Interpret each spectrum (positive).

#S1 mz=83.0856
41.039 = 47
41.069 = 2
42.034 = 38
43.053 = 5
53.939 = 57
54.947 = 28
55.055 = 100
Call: The ion is C6H11+. (p = 0.94).
Peaks:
  55.055 C4H7+
  43.053 C3H7+
  41.039 C3H5+

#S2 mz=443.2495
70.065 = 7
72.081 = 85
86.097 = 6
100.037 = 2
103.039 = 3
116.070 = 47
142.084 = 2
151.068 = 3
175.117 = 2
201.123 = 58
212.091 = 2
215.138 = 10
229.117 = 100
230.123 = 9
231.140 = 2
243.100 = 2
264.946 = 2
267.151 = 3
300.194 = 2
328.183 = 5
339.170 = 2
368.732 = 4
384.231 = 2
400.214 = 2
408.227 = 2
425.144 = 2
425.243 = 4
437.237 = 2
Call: C20H35N4O7+; most likely C20H34N4O7 as [M+H]+. No structure assigned. (p = 0.97).
Possible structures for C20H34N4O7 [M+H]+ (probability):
  CC(C)CC(NC(=O)C(N)CC(=O)O)C(=O)NC(C(=O)N1CCCC1C(=O)O)C(C)C (in silico): 0.06
  CCC(C)C(NC(=O)C(N)CC(=O)O)C(=O)NC(C(=O)N1CCCC1C(=O)O)C(C)C (in silico): 0.04
  not listed: 0.90
Peaks:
  229.117 C10H17N2O4+
  215.138 C10H19N2O3+
  201.123 C9H17N2O3+
  116.070 C5H10NO2+
  86.097 C5H12N+
  72.081 C4H10N+
  70.065 C4H8N+

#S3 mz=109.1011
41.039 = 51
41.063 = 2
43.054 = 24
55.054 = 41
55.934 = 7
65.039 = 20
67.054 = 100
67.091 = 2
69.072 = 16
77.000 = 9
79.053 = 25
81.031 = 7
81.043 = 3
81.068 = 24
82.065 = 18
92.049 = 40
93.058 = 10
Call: The ion is C8H13+. (p = 0.99).
Peaks:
  81.068 C6H9+
  67.054 C5H7+
  65.039 C5H5+
  55.054 C4H7+
  43.054 C3H7+
  41.039 C3H5+

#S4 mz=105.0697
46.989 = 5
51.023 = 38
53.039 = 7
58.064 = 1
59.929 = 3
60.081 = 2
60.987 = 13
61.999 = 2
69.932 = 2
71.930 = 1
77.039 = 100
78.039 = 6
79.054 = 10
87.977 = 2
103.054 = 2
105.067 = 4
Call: The ion is C8H9+. (p = 1.00).
Peaks:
  79.054 C6H7+
  77.039 C6H5+
  53.039 C4H5+
  51.023 C4H3+

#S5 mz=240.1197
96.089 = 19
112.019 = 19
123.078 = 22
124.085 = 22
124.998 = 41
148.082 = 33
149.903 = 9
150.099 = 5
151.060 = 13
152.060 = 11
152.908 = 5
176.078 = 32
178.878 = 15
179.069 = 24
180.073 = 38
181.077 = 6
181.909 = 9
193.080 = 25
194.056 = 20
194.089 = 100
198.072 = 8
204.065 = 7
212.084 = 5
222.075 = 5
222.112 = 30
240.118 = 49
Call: Unknown.

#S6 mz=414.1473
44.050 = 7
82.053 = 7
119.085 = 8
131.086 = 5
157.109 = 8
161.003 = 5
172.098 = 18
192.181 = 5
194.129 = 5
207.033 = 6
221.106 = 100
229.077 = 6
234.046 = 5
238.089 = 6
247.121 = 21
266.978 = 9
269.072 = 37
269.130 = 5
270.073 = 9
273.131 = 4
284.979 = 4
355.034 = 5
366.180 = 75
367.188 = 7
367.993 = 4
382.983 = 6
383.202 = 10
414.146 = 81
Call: C21H24N3O4S+; most likely C21H23N3O4S as [M+H]+. No structure assigned. Likely class: Benzothiazepines. (p = 0.91).
Possible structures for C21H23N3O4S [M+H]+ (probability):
  O=C(O)COCCN1CCN(C2=Nc3ccccc3S(=O)c3ccccc32)CC1 (in silico): 0.20
  not listed: 0.80
Peaks:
  414.146 C21H24N3O4S+ (precursor)
  366.180 C21H24N3O3+
  238.089 C12H16NO2S+
  229.077 C16H9N2+
  221.106 C15H13N2+
  194.129 C10H16N3O+
  172.098 C8H14NO3+
  131.086 C10H11+
  119.085 C9H11+
  44.050 C2H6N+

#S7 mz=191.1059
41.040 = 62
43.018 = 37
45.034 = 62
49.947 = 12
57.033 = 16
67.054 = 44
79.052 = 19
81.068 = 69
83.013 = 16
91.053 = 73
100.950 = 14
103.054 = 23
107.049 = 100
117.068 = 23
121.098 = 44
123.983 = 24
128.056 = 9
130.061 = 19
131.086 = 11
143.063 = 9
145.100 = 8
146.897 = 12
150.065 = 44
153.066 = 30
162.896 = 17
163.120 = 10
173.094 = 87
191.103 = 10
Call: The ion is C12H15O2+. (p = 0.99).
Peaks:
  173.094 C12H13O+
  145.100 C11H13+
  131.086 C10H11+
  107.049 C7H7O+
  103.054 C8H7+
  91.053 C7H7+
  83.013 C4H3O2+
  67.054 C5H7+
  57.033 C3H5O+
  45.034 C2H5O+
  43.018 C2H3O+

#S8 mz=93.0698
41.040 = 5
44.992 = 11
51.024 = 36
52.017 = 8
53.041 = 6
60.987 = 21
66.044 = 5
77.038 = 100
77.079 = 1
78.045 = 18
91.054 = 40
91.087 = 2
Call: The ion is C7H9+. (p = 1.00).
Peaks:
  77.038 C6H5+
  51.024 C4H3+
  41.040 C3H5+

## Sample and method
Organism or sample type: Homo sapiens
Instrument: 6545 Q-TOF LC/MS
Project: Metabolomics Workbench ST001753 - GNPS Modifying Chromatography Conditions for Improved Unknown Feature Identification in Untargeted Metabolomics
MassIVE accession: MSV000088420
